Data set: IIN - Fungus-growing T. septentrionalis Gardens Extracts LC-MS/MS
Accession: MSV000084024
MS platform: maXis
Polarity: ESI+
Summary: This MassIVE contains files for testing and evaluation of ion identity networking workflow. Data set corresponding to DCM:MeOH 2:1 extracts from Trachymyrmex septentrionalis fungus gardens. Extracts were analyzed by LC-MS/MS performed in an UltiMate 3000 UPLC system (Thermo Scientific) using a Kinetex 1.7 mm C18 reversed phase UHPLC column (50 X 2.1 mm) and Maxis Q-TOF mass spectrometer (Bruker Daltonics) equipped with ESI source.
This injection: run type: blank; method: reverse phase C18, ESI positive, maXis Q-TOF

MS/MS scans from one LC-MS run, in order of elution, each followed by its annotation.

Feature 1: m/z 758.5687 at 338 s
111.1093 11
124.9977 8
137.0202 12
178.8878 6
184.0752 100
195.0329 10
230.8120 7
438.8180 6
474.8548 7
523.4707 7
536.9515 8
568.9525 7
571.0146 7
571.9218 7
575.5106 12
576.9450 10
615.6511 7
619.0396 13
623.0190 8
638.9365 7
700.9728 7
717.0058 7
PC 34:2, C42H80NO8P, [M+H]+; phosphatidylcholine by its class-specific fragments. Only the total of carbons and double bonds is known.
Peak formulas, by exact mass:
523.4707 = C33H63O4+
184.0752 = C12H10NO+

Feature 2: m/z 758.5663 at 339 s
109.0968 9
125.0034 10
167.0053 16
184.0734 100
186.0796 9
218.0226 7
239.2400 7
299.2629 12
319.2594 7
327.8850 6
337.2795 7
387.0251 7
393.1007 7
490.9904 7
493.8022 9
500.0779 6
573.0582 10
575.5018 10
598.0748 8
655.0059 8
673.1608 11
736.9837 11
Lipid: PC 34:2 (C42H80NO8P, [M+H]+).
Peak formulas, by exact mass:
575.5018 = C37H67O4+ loss of C5H14NO4P
184.0734 = C5H15NO4P+

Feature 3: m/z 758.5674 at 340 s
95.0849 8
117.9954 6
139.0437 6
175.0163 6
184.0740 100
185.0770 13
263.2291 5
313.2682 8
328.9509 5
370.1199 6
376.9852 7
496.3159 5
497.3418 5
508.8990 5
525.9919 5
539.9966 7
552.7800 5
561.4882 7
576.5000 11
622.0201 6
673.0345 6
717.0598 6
Fragments are those of a phosphatidylcholine. Mass fits PC 34:2, C42H80NO8P, as [M+H]+. Sum composition; the individual chains are not resolved.
Peak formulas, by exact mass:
576.5000 = C36H66NO4+ loss of C6H15O4P
561.4882 = C36H65O4+ loss of C6H16NO4P
497.3418 = C28H50O5P+
95.0849 = C7H11+

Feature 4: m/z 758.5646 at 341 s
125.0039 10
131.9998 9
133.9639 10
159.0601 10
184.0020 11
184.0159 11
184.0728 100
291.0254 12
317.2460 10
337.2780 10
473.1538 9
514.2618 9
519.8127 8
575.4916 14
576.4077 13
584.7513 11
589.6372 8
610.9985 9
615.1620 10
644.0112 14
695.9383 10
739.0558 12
[M+H]+ of PC 34:2, C42H80NO8P (rule-based lipid annotation). Sum composition; the individual chains are not resolved.
Peak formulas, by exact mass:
317.2460 = C21H33O2+
291.0254 = C10H12O8P+
184.0728 = C5H15NO4P+
184.0159 = C7H7NO3P+
133.9639 = C2HNO4P+

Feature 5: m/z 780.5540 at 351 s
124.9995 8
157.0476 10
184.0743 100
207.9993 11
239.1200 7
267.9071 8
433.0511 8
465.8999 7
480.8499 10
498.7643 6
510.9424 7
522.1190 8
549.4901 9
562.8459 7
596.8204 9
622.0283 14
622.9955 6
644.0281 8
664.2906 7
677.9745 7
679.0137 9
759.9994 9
PC 36:5, C44H78NO8P, [M+H]+; phosphatidylcholine by its class-specific fragments. Only the total of carbons and double bonds is known.
Peak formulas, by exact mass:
207.9993 = C5H7NO6P+
124.9995 = C2H6O4P+

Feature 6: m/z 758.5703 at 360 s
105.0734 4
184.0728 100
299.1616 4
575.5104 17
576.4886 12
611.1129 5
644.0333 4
phosphatidylcholine; PC 34:2; C42H80NO8P; [M+H]+. Only the total of carbons and double bonds is known.
Peak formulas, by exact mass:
184.0728 = C5H15NO4P+

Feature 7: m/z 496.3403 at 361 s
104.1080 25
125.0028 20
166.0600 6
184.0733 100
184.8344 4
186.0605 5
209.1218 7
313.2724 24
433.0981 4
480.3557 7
lysophosphatidylcholine; LPC 16:0; C24H50NO7P; [M+H]+. Branching and the place of the chain on the backbone are not determined.
Peak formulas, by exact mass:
313.2724 = C19H37O3+ loss of C5H14NO4P
184.0733 = C5H15NO4P+
104.1080 = C5H14NO+

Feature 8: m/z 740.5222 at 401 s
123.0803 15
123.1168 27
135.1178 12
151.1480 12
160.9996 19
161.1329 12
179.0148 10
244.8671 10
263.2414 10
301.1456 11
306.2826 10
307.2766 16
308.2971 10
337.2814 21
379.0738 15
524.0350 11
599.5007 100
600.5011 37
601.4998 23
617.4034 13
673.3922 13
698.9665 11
PE 36:4, C41H74NO8P, [M+H]+; phosphatidylethanolamine by its class-specific fragments. Sum composition; the individual chains are not resolved.
Peak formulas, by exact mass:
599.5007 = C39H67O4+ loss of C2H8NO4P
308.2971 = C20H38NO+
161.1329 = C12H17+
160.9996 = C5H6O4P+
151.1480 = C11H19+
135.1178 = C10H15+
123.1168 = C9H15+
123.0803 = C8H11O+
